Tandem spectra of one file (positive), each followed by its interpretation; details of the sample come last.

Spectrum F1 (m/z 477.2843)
strong (>30%): 69.034 [C4H5O+] 113.060 [C6H9O2+] 145.086 [C7H13O3+] 199.148 297.184 [C20H25O2+] 315.195 [C20H27O3+] 333.205 [C20H29O4+]
medium (5-30%): 59.050 [C3H7O+] 67.055 [C5H7+] 87.045 [C4H7O2+] 95.049 [C6H7O+] 127.075 183.116 197.132 237.164 477.282 [C27H41O7+ precursor]
weak (<5%): 81.070 [C6H9+] 85.065 107.086 131.070 131.086 155.085 157.101 165.091 215.144 225.164 251.178 255.173 261.163 271.169 279.175 323.033 329.210
Result: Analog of Periplocymarin (COC1CC(OC2CCC3(C)C4CCC5(C)C(C6=CC(=O)OC6)CCC5(O)C4CCC3(O)C2)OC(C)C1O); mass difference -58.0419, -C3H6O. That gives C27H40O7 ([M+H]+). The scaffold is a hypothesis. RT 6.0 min.

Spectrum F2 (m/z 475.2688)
strong (>30%): 313.179 [C20H25O3+] 475.268 [C27H39O7+ precursor]
medium (5-30%): 69.034 [C4H5O+] 113.060 [C6H9O2+] 145.086 [C7H13O3+] 295.169 [C20H23O2+]
weak (<5%): 87.045 95.049 [C6H7O+] 127.075 [C7H11O2+] 145.101 [C11H13+] 157.101 205.085 235.147 [C18H19+] 253.158 267.174 [C19H23O+] 277.158 331.191 [C20H27O4+] 457.257 [C27H37O6+ loss of H2O]
Result: Composition C27H39O7+; not identified further. RT 6.0 min.

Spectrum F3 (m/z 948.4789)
strong (>30%): 97.065 [C6H9O+] 113.060 [C6H9O2+] 145.049 333.205 [C20H29O4+]
medium (5-30%): 69.034 [C4H5O+] 85.029 [C4H5O2+] 95.049 [C6H7O+] 115.075 [C6H11O2+] 127.039 [C6H7O3+] 131.070 [C6H11O3+] 145.086 [C7H13O3+] 163.060 [C6H11O5+] 257.102 [C12H17O6+] 275.111 [C12H19O7+] 315.194 [C20H27O3+] 325.113 [C12H21O10+]
weak (<5%): 67.055 79.055 97.029 [C5H5O2+] 189.076 239.091
Result: C45H74NO20+; most likely C45H70O20 as [M+NH4]+. No structure assigned. Class: Organooxygen compounds. RT 6.0 min.

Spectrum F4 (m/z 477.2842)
strong (>30%): 69.034 [C4H5O+] 113.060 [C6H9O2+] 145.086 [C7H13O3+] 199.148 [C15H19+] 297.185 [C20H25O2+] 315.195 [C20H27O3+] 329.211 [C21H29O3+]
medium (5-30%): 59.050 [C3H7O+] 69.966 74.930 83.050 [C5H7O+] 95.049 [C6H7O+] 127.076 [C7H11O2+] 131.070 [C6H11O3+] 133.101 [C10H13+] 197.132 [C15H17+] 213.164 [C16H21+] 235.148 [C18H19+] 237.163 [C18H21+] 251.181 269.986 298.100 333.206 [C20H29O4+] 337.123 354.814 440.979 477.284 [C27H41O7+ precursor]
weak (<5%): 86.093 88.026 104.088 107.890 261.161
Result: Composition C27H41O7+; not identified further. RT 6.0 min.

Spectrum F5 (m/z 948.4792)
strong (>30%): 97.065 [C6H9O+] 113.060 [C6H9O2+] 145.049 333.206 [C20H29O4+]
medium (5-30%): 69.034 [C4H5O+] 85.029 [C4H5O2+] 95.049 [C6H7O+] 115.075 [C6H11O2+] 127.039 [C6H7O3+] 131.070 [C6H11O3+] 145.086 [C7H13O3+] 163.060 [C6H11O5+] 257.102 [C12H17O6+] 275.112 [C12H19O7+] 325.112 [C12H21O10+]
weak (<5%): 97.029 [C5H5O2+] 189.075 225.111 [C12H17O4+] 239.091 315.195 747.064
Result: C45H74NO20+; most likely C45H70O20 as [M+NH4]+. No structure assigned. Class: Organooxygen compounds. RT 6.0 min.

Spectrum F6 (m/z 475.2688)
strong (>30%): 313.180 [C20H25O3+] 475.269 [C27H39O7+ precursor]
medium (5-30%): 69.034 [C4H5O+] 95.049 [C6H7O+] 113.060 [C6H9O2+] 145.086 [C7H13O3+] 295.169 [C20H23O2+] 331.191 [C20H27O4+]
weak (<5%): 66.949 67.055 [C5H7+] 68.981 87.044 [C4H7O2+] 127.076 [C7H11O2+] 263.848 309.089 350.898
Result: Composition C27H39O7+; not identified further. RT 6.0 min.

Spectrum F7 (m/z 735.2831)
strong (>30%): 735.282 [C34H48NaO16+ precursor]
medium (5-30%): 347.096 411.179 527.172 [C22H32NaO13+] 541.188 [C23H34NaO13+]
weak (<5%): 82.897 201.037 [C6H10NaO6+] 217.083 [C11H14NaO3+] 275.901 288.856 409.147 436.167 462.467 562.048 595.334
Result: C34H48NaO16+; most likely C34H48O16 as [M+Na]+. No structure assigned. RT 6.1 min.

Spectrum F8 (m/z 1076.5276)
strong (>30%): 95.049 [C6H7O+] 97.065 [C6H9O+] 113.060 [C6H9O2+] 145.049 325.112 [C12H21O10+]
medium (5-30%): 85.029 [C4H5O2+] 115.075 [C6H11O2+] 127.039 [C6H7O3+] 131.070 [C6H11O3+] 137.059 [C8H9O2+] 145.086 [C7H13O3+] 147.065 [C6H11O4+] 163.060 [C6H11O5+] 181.086 [C10H13O3+] 209.080 221.082 225.111 [C12H17O4+] 239.090 257.100 275.113 [C12H19O7+] 308.102 310.095 313.180 [C20H25O3+] 331.191 [C20H27O4+] 383.376 458.521 461.252 [C26H37O7+] 475.268 [C27H39O7+] 564.731 591.316 642.757 747.039 747.161 766.918 1021.431
weak (<5%): 120.084
Result: C51H82NO23+; most likely C51H78O23 as [M+NH4]+. No structure assigned. Class: Organooxygen compounds. RT 6.1 min.

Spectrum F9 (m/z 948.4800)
strong (>30%): 97.065 [C6H9O+] 113.060 [C6H9O2+]
medium (5-30%): 69.034 [C4H5O+] 85.029 [C4H5O2+] 95.050 [C6H7O+] 115.075 [C6H11O2+] 127.039 [C6H7O3+] 145.049 145.086 [C7H13O3+] 189.976 204.025 239.091 [C12H15O5+] 275.112 [C12H19O7+] 325.113 [C12H21O10+] 333.206 [C20H29O4+] 402.841 477.279 [C34H37O2+] 630.390 746.941 864.916
weak (<5%): 67.055 [C5H7+] 96.102 442.852 629.604
Result: C45H74NO20+; most likely C45H70O20 as [M+NH4]+. No structure assigned. RT 6.1 min.

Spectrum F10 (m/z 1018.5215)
strong (>30%): 95.049 [C6H7O+] 97.065 [C6H9O+] 113.060 [C6H9O2+] 145.049
medium (5-30%): 85.029 [C4H5O2+] 97.029 [C5H5O2+] 115.075 [C6H11O2+] 127.039 [C6H7O3+] 145.086 [C7H13O3+] 163.060 [C6H11O5+] 225.111 239.091 [C12H15O5+] 257.101 [C12H17O6+] 275.113 [C12H19O7+] 325.113 [C12H21O10+] 337.089 337.124 389.230 [C23H33O5+] 745.715
weak (<5%): 254.101 [C12H16NO5+] 337.159 [C25H21O+] 472.684 515.515
Result: C49H80NO21+; most likely C49H76O21 as [M+NH4]+. No structure assigned. Class: Steroids and steroid derivatives. RT 6.1 min.

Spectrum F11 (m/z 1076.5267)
strong (>30%): 95.049 [C6H7O+] 97.065 [C6H9O+] 113.060 [C6H9O2+] 145.049 163.060 [C6H11O5+] 325.112 [C12H21O10+] 475.268 [C27H39O7+]
medium (5-30%): 85.029 [C4H5O2+] 97.029 [C5H5O2+] 115.075 [C6H11O2+] 127.039 [C6H7O3+] 131.070 [C6H11O3+] 145.086 [C7H13O3+] 225.112 [C12H17O4+] 239.091 [C12H15O5+] 257.102 [C12H17O6+] 275.111 [C12H19O7+] 313.179 [C20H25O3+] 331.190 [C20H27O4+] 605.333 [C33H49O10+]
weak (<5%): 167.070 181.086 [C10H13O3+] 209.080 [C11H13O4+] 293.121 437.170 538.618
Result: C51H82NO23+; most likely C51H78O23 as [M+NH4]+. No structure assigned. Class: Organooxygen compounds. RT 6.1 min.

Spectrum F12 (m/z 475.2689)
strong (>30%): 313.179 [C20H25O3+] 475.269 [C27H39O7+ precursor]
medium (5-30%): 69.034 [C4H5O+] 95.049 [C6H7O+] 113.060 [C6H9O2+] 145.086 [C7H13O3+] 295.169 [C20H23O2+] 331.188
weak (<5%): 59.050 [C3H7O+] 87.044 [C4H7O2+] 101.060 [C5H9O2+] 104.994 121.101 [C9H13+] 123.081 127.076 [C7H11O2+] 131.085 [C10H11+] 145.101 [C11H13+] 163.073 165.091 [C10H13O2+] 189.089 193.099 205.086 210.812 211.112 [C15H15O+] 235.147 [C18H19+] 249.163 [C19H21+] 253.157 [C18H21O+] 267.174 [C19H23O+] 277.156 337.105 337.138 429.264 [C26H37O5+ loss of CH2O2] 449.478 457.259 [C27H37O6+ loss of H2O]
Result: Composition C27H39O7+; not identified further. RT 6.1 min.

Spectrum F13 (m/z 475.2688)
strong (>30%): 113.060 [C6H9O2+] 313.179 [C20H25O3+] 475.268 [C27H39O7+ precursor]
medium (5-30%): 69.034 [C4H5O+] 95.049 [C6H7O+] 145.086 [C7H13O3+] 145.101 [C11H13+] 295.169 [C20H23O2+] 331.187
weak (<5%): 56.972 59.050 [C3H7O+] 71.050 87.045 [C4H7O2+] 127.075 [C7H11O2+] 131.086 195.117 201.090 [C13H13O2+] 205.086 [C12H13O3+] 235.148 [C18H19+] 244.230 249.164 [C19H21+] 253.121 253.158 [C18H21O+] 267.173 [C19H23O+] 277.159 320.911 344.151 365.700 429.263 [C26H37O5+ loss of CH2O2] 457.257 [C27H37O6+ loss of H2O]
Result: Composition C27H39O7+; not identified further. RT 6.1 min.

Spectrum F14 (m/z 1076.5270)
strong (>30%): 95.049 [C6H7O+] 97.065 [C6H9O+] 113.060 [C6H9O2+] 131.070 [C6H11O3+] 145.049 163.060 [C6H11O5+] 325.113 [C12H21O10+] 475.268 [C27H39O7+]
medium (5-30%): 85.029 [C4H5O2+] 97.029 [C5H5O2+] 115.075 [C6H11O2+] 127.039 [C6H7O3+] 145.086 [C7H13O3+] 225.112 [C12H17O4+] 239.091 [C12H15O5+] 257.101 [C12H17O6+] 275.112 [C12H19O7+] 293.123 [C12H21O8+] 331.189 [C20H27O4+]
weak (<5%): 181.086 [C10H13O3+] 189.076 209.080 [C11H13O4+] 313.179 386.340 397.013 605.325
Result: C51H82NO23+; most likely C51H78O23 as [M+NH4]+. No structure assigned. Class: Organooxygen compounds. RT 6.1 min.

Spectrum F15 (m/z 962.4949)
strong (>30%): 69.034 [C4H5O+] 85.029 [C4H5O2+] 95.049 [C6H7O+] 113.060 [C6H9O2+] 145.049 163.060 [C6H11O5+] 325.111 [C12H21O10+]
medium (5-30%): 97.029 [C5H5O2+] 97.065 [C6H9O+] 127.039 [C6H7O3+] 131.070 [C6H11O3+] 145.086 [C7H13O3+] 275.111 333.204 [C20H29O4+] 337.107 [C20H17O5+] 347.222 [C21H31O4+] 491.300 [C28H43O7+]
weak (<5%): 67.055 91.040 115.076 [C6H11O2+] 289.090 337.143 [C21H21O4+] 356.962 614.465 679.831 745.809 764.216
Result: C46H76NO20+; most likely C46H72O20 as [M+NH4]+. No structure assigned. Class: Organooxygen compounds. RT 6.1 min.

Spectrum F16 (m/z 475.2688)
strong (>30%): 313.179 [C20H25O3+] 475.269 [C27H39O7+ precursor]
medium (5-30%): 69.034 [C4H5O+] 95.049 [C6H7O+] 113.060 [C6H9O2+] 145.086 [C7H13O3+] 145.101 [C11H13+] 295.169 [C20H23O2+] 331.190 [C20H27O4+]
weak (<5%): 59.050 [C3H7O+] 67.055 [C5H7+] 87.044 [C4H7O2+] 107.086 [C8H11+] 111.045 127.076 [C7H11O2+] 165.090 [C10H13O2+] 185.097 [C13H13O+] 205.085 [C12H13O3+] 235.147 249.163 [C19H21+] 277.159 457.256 [C27H37O6+ loss of H2O]
Result: Composition C27H39O7+; not identified further. RT 6.1 min.

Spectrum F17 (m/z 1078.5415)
strong (>30%): 95.049 [C6H7O+] 97.065 [C6H9O+] 113.060 [C6H9O2+] 145.049 325.112 [C12H21O10+]
medium (5-30%): 79.055 [C6H7+] 85.029 [C4H5O2+] 115.075 [C6H11O2+] 127.039 [C6H7O3+] 131.070 [C6H11O3+] 145.086 [C7H13O3+] 163.060 [C6H11O5+] 163.074 181.086 [C10H13O3+] 225.111 [C12H17O4+] 239.091 [C12H15O5+] 257.101 [C12H17O6+] 275.112 [C12H19O7+] 333.206 [C20H29O4+]
weak (<5%): 97.029 [C5H5O2+] 112.896 167.913 189.074 358.911
Result: C51H84NO23+; most likely C51H80O23 as [M+NH4]+. No structure assigned. RT 6.1 min.

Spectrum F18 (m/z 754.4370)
strong (>30%): 189.164 [C14H21+] 207.174 [C14H23O+] 453.335 [C30H45O3+]
medium (5-30%): 83.003 149.132 [C11H17+] 161.132 [C12H17+] 177.164 [C13H21+] 187.148 [C14H19+] 201.162 203.179 [C15H23+] 205.159 [C14H21O+] 219.174 [C15H23O+] 247.168 [C16H23O2+] 266.979 395.333 407.332 [C29H43O+] 423.325 [C29H43O2+] 425.340 [C29H45O2+] 436.913 441.336 [C29H45O3+] 471.346 [C30H47O4+] 747.068
weak (<5%): 327.981 632.430
Result: C39H64NO13+; most likely C39H60O13 as [M+NH4]+. No structure assigned. Class: Prenol lipids. RT 6.1 min.

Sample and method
Sample origin: Pachypodium succulentum
Instrument: Orbitrap Fusion
Setting: botanical garden, adult live plants
Material: stem
Dataset: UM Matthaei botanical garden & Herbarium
